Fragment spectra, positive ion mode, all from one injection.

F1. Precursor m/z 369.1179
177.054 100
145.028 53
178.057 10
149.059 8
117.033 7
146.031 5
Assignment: [M+H]+ of 4-Feruloylquinic acid (C17H20O9); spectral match. COc1cc(C=CC(=O)OC2C(O)CC(O)(C(=O)O)CC2O)ccc1O Alternative with the same formula: 3-O-Feruloylquinic acid (COc1cc(C=CC(=O)OC2CC(O)(C(=O)O)CC(O)C2O)ccc1O). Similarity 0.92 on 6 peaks. Observed at 3.4 min.
Assigned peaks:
117.033 = C8H5O+
145.028 = C9H5O2+
149.059 = C9H9O2+
177.054 = C10H9O3+ (loss of C7H12O6)

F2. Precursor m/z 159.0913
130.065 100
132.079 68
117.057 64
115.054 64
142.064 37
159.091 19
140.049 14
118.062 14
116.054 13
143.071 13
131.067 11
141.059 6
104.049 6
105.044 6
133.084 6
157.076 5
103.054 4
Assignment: Ion C10H11N2+, likely [M+H]+ of C10H10N2; structure open. Class: Indoles and derivatives. Confidence 0.94. Observed at 0.9 min.
Ranked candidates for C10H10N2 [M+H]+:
1,2,3,4-tetrahydropyrrolo[2,3-b]indole, c1ccc2c3c([nH]c2c1)NCC3 (39%)
3-(aziridin-2-yl)-1H-indole, c1ccc2c(C3CN3)c[nH]c2c1 (10%)
2-(1H-indol-3-yl)ethanimine, N=CCc1c[nH]c2ccccc12 (6%)
none of these (45%)
Assigned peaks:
104.049 = C7H6N+ (loss of C3H5N)
105.044 = C6H5N2+ (loss of C4H6)
115.054 = C9H7+ (loss of CH4N2)
117.057 = C8H7N+•
130.065 = C9H8N+ (loss of CH3N)
132.079 = C9H10N+ (loss of HCN)
142.064 = C10H8N+ (loss of NH3)
159.091 = C10H11N2+ precursor

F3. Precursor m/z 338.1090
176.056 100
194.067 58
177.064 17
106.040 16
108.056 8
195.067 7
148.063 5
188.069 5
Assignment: The ion is C13H16N5O6+. Confidence 0.96. Observed at 1.1 min.
Assigned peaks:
106.040 = C5H4N3+
176.056 = C7H6N5O+ (loss of C6H10O5)
194.067 = C7H8N5O2+ (loss of C6H8O4)
195.067 = C11H7N4+ (loss of C2H9NO6)

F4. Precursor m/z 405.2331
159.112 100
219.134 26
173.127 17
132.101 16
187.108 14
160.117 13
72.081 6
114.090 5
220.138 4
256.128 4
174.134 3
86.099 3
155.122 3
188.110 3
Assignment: Ion C17H33N4O7+, likely [M+H]+ of C17H32N4O7; structure open. Confidence 0.99. Observed at 3.2 min.
Ranked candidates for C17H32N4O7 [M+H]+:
CC(C)CC(NC(=O)C(CO)NC(=O)C(NC(=O)C(N)CO)C(C)C)C(=O)O (in silico) (16%)
CCC(C)C(NC(=O)C(CO)NC(=O)C(NC(=O)C(N)CO)C(C)C)C(=O)O (in silico) (6%)
none of these (78%)
Assigned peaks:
72.081 = C4H10N+
132.101 = C6H14NO2+
159.112 = C7H15N2O2+
173.127 = C8H17N2O2+
187.108 = C8H15N2O3+
219.134 = C9H19N2O4+ (loss of C8H14N2O3)

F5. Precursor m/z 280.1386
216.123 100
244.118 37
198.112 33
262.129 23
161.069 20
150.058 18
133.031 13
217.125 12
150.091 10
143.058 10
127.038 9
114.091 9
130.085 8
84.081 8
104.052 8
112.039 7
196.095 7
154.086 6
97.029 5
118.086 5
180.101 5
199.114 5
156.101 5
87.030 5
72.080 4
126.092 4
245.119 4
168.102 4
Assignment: Ion C11H22NO7+, likely [M+H]+ of C11H21NO7; structure open. Class: Carboxylic acids and derivatives. Confidence 0.98. Observed at 0.3 min.
Ranked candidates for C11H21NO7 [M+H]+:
CC(C)C(NCC(=O)C(O)C(O)C(O)CO)C(=O)O (22%)
N-(1-Deoxy-1-fructosyl)valine, CC(C)C(NCC1(O)OC(CO)C(O)C1O)C(=O)O (20%)
N-(1-deoxy-fructopyranos-1-yl)-valine betaine, CC(C)C(NCC1(O)OCC(O)C(O)C1O)C(=O)O (19%)
CC(C)C(NC(C=O)C(O)C(O)C(O)CO)C(=O)O (8%)
none of these (31%)
Assigned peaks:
72.080 = C4H10N+
84.081 = C5H10N+ (loss of C6H12O7)
112.039 = C5H6NO2+ (loss of C6H16O5)
114.091 = C6H12NO+ (loss of C5H10O6)
118.086 = C5H12NO2+ (loss of C6H10O5)
126.092 = C7H12NO+ (loss of C4H10O6)
127.038 = C6H7O3+ (loss of C5H15NO4)
130.085 = C6H12NO2+ (loss of C5H10O5)
150.091 = C9H12NO+ (loss of C2H10O6)
154.086 = C8H12NO2+ (loss of C3H10O5)
156.101 = C8H14NO2+ (loss of C3H8O5)
168.102 = C9H14NO2+ (loss of C2H8O5)
180.101 = C10H14NO2+ (loss of CH8O5)
196.095 = C10H14NO3+ (loss of CH8O4)
198.112 = C10H16NO3+ (loss of CH6O4)
216.123 = C10H18NO4+ (loss of CH2O2 + H2O)
244.118 = C11H18NO5+ (loss of 2 H2O)
262.129 = C11H20NO6+ (loss of H2O)

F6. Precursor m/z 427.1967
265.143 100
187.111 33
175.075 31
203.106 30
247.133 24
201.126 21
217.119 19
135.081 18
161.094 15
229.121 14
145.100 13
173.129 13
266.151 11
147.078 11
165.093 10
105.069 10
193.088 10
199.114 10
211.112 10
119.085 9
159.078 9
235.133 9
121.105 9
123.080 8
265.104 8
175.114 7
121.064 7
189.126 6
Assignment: Ion C21H31O9+, likely [M+H]+ of C21H30O9; structure open. Confidence 0.93. Observed at 2.0 min.
Assigned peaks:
105.069 = C8H9+
119.085 = C9H11+
121.064 = C8H9O+
123.080 = C8H11O+
145.100 = C11H13+
175.075 = C11H11O2+
187.111 = C13H15O+
189.126 = C13H17O+
201.126 = C14H17O+
203.106 = C13H15O2+
211.112 = C15H15O+
229.121 = C15H17O2+ (loss of C6H14O7)
235.133 = C14H19O3+ (loss of C7H12O6)
247.133 = C15H19O3+ (loss of C6H12O6)
265.143 = C15H21O4+ (loss of C6H10O5)
266.151 = C15H22O4+•

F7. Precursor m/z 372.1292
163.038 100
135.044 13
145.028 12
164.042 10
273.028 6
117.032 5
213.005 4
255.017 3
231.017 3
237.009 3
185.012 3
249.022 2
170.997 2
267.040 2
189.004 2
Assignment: Ion C16H22NO9+, likely [M+NH4]+ of C16H18O9; structure open. Class: Cinnamic acids and derivatives. Confidence 0.98. Observed at 2.2 min.
Ranked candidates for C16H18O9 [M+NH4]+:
Chlorogenic Acid, O=C(C=Cc1ccc(O)c(O)c1)OC1CC(O)(C(=O)O)CC(O)C1O (10%)
none of these (90%)
Assigned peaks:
117.032 = C8H5O+
135.044 = C8H7O2+
145.028 = C9H5O2+
163.038 = C9H7O3+

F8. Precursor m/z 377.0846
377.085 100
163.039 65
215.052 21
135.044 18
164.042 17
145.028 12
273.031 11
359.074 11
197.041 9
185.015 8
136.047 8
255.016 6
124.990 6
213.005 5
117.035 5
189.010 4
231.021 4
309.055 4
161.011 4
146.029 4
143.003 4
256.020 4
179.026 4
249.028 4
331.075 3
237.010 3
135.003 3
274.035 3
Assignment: [M+Na]+ of C16H18O9: Chlorogenic Acid, O=C(C=Cc1ccc(O)c(O)c1)OC1CC(O)(C(=O)O)CC(O)C1O, or an isomer much like it. Confidence 0.98. Observed at 2.2 min.
Ranked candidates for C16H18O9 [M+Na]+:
Chlorogenic Acid, O=C(C=Cc1ccc(O)c(O)c1)OC1CC(O)(C(=O)O)CC(O)C1O (48%)
Cryptochlorogenic acid, O=C(C=Cc1ccc(O)c(O)c1)OC1C(O)CC(O)(C(=O)O)CC1O (13%)
1-Caffeoylquinic acid, O=C(C=Cc1ccc(O)c(O)c1)OC1(C(=O)O)CC(O)C(O)C(O)C1 (5%)
none of these (34%)
Assigned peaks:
135.044 = C8H7O2+
145.028 = C9H5O2+
163.039 = C9H7O3+
197.041 = C7H10NaO5+ (loss of C9H8O4)
215.052 = C7H12NaO6+ (loss of C9H6O3)
359.074 = C16H16NaO8+ (loss of H2O)
377.085 = C16H18NaO9+ precursor

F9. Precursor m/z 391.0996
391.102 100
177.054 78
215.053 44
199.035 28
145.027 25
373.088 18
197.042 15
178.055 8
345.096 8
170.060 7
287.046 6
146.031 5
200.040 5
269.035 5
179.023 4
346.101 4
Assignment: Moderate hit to 3-O-Feruloylquinic acid, C(=CC(=O)OC1CC(O)(C(=O)O)CC(O)C1O)c1ccc(O)c(OC)c1; C17H20O9 as [M+Na]+. The formula is firmer than the structure. Alternative with the same formula: Methyl chlorogenate (COC(=O)C1(O)CC(O)C(O)C(OC(=O)C=Cc2ccc(O)c(O)c2)C1). Compound class: Organooxygen compounds. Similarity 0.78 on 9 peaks. Observed at 3.4 min.
Assigned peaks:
145.027 = C9H5O2+
177.054 = C10H9O3+
199.035 = C10H8NaO3+ (loss of C7H12O6)
373.088 = C17H18NaO8+ (loss of H2O)
391.102 = C17H20NaO9+ precursor

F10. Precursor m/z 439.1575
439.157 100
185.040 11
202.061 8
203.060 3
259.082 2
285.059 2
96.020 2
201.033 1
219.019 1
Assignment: Ion C19H28NaO10+, likely [M+Na]+ of C19H28O10; structure open. Confidence 0.94. Observed at 3.0 min.
Ranked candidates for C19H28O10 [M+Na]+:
COc1cc(C=CCO)ccc1OC(CO)COC1OC(CO)C(O)C(O)C1O (28%)
none of these (72%)
Assigned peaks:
96.020 = C5H4O2+•
185.040 = C6H10NaO5+
439.157 = C19H28NaO10+ precursor

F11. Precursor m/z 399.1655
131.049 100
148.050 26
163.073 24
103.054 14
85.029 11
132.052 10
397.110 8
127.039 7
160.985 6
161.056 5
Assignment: Ion C19H27O9+, likely [M+H]+ of C19H26O9; structure open. Confidence 0.93. Observed at 3.0 min.
Assigned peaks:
85.029 = C4H5O2+
103.054 = C8H7+
127.039 = C6H7O3+
131.049 = C9H7O+
148.050 = C9H8O2+•

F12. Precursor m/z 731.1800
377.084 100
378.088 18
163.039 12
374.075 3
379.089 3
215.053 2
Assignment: The ion is C32H36NaO18+. Class: Organooxygen compounds. Confidence 1.00. Observed at 2.2 min.
Assigned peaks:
163.039 = C9H7O3+

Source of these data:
Source given for the study: food metagenome
Acquired on: maXis
Study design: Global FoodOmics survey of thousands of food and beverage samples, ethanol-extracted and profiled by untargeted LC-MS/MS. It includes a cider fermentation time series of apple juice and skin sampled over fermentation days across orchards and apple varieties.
Material: food
Method: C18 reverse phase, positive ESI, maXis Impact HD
Extract: ethanol-water
Dataset: GFOP - Food - Plate1-26;28
Accession: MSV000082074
